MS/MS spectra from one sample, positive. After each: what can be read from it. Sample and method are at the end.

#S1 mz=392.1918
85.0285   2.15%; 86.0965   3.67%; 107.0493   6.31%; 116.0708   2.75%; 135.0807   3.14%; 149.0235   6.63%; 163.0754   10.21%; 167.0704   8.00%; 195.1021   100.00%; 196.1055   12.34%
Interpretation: Ion C17H30NO9+, likely [M+NH4]+ of C17H26O9; structure open. Confidence 0.98. Retention 2.3 min.
Fragment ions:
107.0493 C7H7O+
149.0235 C8H5O3+
163.0754 C10H11O2+
167.0704 C9H11O3+
195.1021 C11H15O3+ loss of C6H15NO6

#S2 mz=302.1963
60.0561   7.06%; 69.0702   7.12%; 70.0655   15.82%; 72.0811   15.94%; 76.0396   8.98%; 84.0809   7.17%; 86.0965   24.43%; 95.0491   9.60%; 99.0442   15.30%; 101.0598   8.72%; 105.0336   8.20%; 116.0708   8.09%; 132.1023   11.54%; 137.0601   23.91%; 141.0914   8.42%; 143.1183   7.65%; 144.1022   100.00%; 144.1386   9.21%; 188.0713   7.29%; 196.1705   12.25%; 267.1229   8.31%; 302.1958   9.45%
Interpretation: Ion C15H28NO5+, likely [M+H]+ of C15H27NO5; structure open. Confidence 0.90. Retention 2.4 min.
Fragment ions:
69.0702 C5H9+
70.0655 C4H8N+
72.0811 C4H10N+
76.0396 C2H6NO2+
84.0809 C5H10N+
86.0965 C5H12N+
95.0491 C6H7O+
99.0442 C5H7O2+
101.0598 C5H9O2+
105.0336 C7H5O+ loss of C8H23NO4
116.0708 C5H10NO2+ loss of C10H18O3
132.1023 C6H14NO2+ loss of C9H14O3
137.0601 C8H9O2+ loss of C7H19NO3
141.0914 C8H13O2+ loss of C7H15NO3
144.1022 C7H14NO2+ loss of C8H14O3
144.1386 C8H18NO+ loss of C7H10O4
196.1705 C12H22NO+ loss of C3H6O4
302.1958 C15H28NO5+ precursor

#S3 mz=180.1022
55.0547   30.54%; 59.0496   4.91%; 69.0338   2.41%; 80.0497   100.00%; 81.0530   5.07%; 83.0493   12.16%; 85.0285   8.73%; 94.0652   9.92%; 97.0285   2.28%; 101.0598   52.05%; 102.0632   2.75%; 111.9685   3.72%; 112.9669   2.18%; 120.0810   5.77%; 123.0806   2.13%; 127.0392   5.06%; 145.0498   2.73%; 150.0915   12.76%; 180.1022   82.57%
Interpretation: The ion is C10H14NO2+. Confidence 0.99. Retention 2.3 min.
Fragment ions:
55.0547 C4H7+ loss of C6H7NO2
59.0496 C3H7O+ loss of C7H7NO
80.0497 C5H6N+ loss of C5H8O2
83.0493 C5H7O+ loss of C5H7NO
85.0285 C4H5O2+ loss of C6H9N
94.0652 C6H8N+ loss of C4H6O2
101.0598 C5H9O2+ loss of C5H5N
120.0810 C8H10N+ loss of C2H4O2
150.0915 C9H12NO+ loss of CH2O
180.1022 C10H14NO2+ precursor

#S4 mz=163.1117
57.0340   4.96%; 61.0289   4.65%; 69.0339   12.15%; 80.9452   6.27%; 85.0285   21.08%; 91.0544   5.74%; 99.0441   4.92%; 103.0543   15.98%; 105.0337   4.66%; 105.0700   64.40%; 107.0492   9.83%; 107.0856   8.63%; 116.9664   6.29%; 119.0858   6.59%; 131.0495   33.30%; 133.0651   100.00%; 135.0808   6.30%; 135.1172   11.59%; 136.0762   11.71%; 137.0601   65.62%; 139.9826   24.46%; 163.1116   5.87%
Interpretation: Ion C11H15O+, likely [M+H]+ of C11H14O; structure open. Confidence 0.92. Retention 2.4 min.
Chance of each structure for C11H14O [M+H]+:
CC1=CC2=CC(=O)CCC2CC1: 47%
8,9-Dehydrothymol methyl ether, C=C(C)c1ccc(C)cc1OC: 14%
1-methoxy-2-methyl-3-(prop-1-en-2-yl)benzene, C=C(C)c1cccc(OC)c1C: 9%
other: 30%
Fragment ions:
57.0340 C3H5O+ loss of C8H10
69.0339 C4H5O+ loss of C7H10
91.0544 C7H7+ loss of C4H8O
103.0543 C8H7+ loss of C3H8O
105.0337 C7H5O+ loss of C4H10
105.0700 C8H9+ loss of C3H6O
107.0492 C7H7O+ loss of C4H8
107.0856 C8H11+ loss of C3H4O
119.0858 C9H11+ loss of C2H4O
133.0651 C9H9O+ loss of C2H6
135.0808 C9H11O+ loss of C2H4
135.1172 C10H15+ loss of CO
163.1116 C11H15O+ precursor

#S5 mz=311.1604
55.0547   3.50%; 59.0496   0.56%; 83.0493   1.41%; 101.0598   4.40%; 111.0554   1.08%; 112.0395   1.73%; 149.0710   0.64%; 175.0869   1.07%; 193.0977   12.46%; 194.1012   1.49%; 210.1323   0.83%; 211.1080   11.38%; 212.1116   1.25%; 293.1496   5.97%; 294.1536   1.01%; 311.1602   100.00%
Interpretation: Ion formula probably C15H23N2O5+. Confidence 0.68. Retention 2.3 min.
Chance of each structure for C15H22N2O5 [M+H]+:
5-[[3-(4-carboxybutoxy)-2-pyridinyl]amino]pentanoic acid, O=C(O)CCCCNc1ncccc1OCCCCC(=O)O: 31%
O=C(O)CCCCN(CCCCC(=O)O)c1ncccc1O (in silico): 3%
other: 66%
Fragment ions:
55.0547 C4H7+
59.0496 C3H7O+
83.0493 C5H7O+
101.0598 C5H9O2+
111.0554 C5H7N2O+
112.0395 C5H6NO2+ loss of C10H17NO3
149.0710 C8H9N2O+ loss of C7H14O4
175.0869 C10H11N2O+ loss of C5H12O4
193.0977 C10H13N2O2+ loss of C5H10O3
211.1080 C10H15N2O3+ loss of C5H8O2
293.1496 C15H21N2O4+ loss of H2O
311.1602 C15H23N2O5+ precursor

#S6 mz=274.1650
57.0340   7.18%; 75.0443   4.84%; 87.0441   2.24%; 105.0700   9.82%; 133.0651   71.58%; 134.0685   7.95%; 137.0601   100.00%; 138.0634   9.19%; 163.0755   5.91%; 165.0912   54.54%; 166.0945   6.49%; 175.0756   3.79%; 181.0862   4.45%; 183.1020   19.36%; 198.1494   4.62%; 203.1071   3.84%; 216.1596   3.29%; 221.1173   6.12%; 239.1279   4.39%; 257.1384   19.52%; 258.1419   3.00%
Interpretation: The ion is C13H24NO5+. Confidence 0.99. Retention 2.4 min.
Fragment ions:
57.0340 C3H5O+
75.0443 C3H7O2+ loss of C10H17NO3
105.0700 C8H9+ loss of C5H15NO5
133.0651 C9H9O+ loss of C4H15NO4
137.0601 C8H9O2+ loss of C5H15NO3
163.0755 C10H11O2+ loss of C3H13NO3
165.0912 C10H13O2+ loss of C3H11NO3
181.0862 C10H13O3+ loss of C3H11NO2
183.1020 C10H15O3+ loss of C3H9NO2
198.1494 C11H20NO2+ loss of C2H4O3
221.1173 C13H17O3+ loss of 2 H2O + NH3
239.1279 C13H19O4+ loss of H2O + NH3
257.1384 C13H21O5+ loss of NH3

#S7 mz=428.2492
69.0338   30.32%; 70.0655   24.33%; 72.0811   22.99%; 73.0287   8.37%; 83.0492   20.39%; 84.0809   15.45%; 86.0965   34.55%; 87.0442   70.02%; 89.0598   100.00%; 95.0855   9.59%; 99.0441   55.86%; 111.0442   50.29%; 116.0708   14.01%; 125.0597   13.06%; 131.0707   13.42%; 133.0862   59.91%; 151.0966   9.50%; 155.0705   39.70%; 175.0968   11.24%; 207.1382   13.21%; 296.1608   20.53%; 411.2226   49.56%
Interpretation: The ion is C18H38NO10+. Confidence 0.94. Retention 2.4 min.
Fragment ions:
69.0338 C4H5O+
73.0287 C3H5O2+
83.0492 C5H7O+
87.0442 C4H7O2+
89.0598 C4H9O2+
95.0855 C7H11+
99.0441 C5H7O2+
111.0442 C6H7O2+
125.0597 C7H9O2+
131.0707 C6H11O3+
133.0862 C6H13O3+
151.0966 C6H15O4+
155.0705 C8H11O3+
175.0968 C8H15O4+
207.1382 C13H19O2+
411.2226 C18H35O10+ loss of NH3

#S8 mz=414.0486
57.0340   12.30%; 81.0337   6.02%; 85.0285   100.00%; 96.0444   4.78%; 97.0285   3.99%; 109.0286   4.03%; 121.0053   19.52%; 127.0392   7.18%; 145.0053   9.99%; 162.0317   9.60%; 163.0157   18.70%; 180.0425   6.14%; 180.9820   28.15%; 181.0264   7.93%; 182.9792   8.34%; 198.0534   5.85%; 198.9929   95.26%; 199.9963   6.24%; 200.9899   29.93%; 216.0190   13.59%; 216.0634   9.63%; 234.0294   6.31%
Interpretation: [M+NH4]+ of C12H19Cl3O8. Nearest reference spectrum Sucralose, OCC1OC(OC2(CCl)OC(CCl)C(O)C2O)C(O)C(O)C1Cl; the fit is partial, so an isomer is as likely. Compound class: Organic oxygen compounds > Organooxygen compounds. Retention 2.4 min.
Fragment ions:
85.0285 C4H5O2+
121.0053 C4H6ClO2+
127.0392 C6H7O3+
145.0053 C6H6ClO2+
162.0317 C6H9ClNO2+
163.0157 C6H8ClO3+
180.0425 C6H11ClNO3+
180.9820 C6H7Cl2O2+
198.9929 C6H9Cl2O3+

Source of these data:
Organism or sample type: Homo sapiens
Instrument: Q Exactive
Study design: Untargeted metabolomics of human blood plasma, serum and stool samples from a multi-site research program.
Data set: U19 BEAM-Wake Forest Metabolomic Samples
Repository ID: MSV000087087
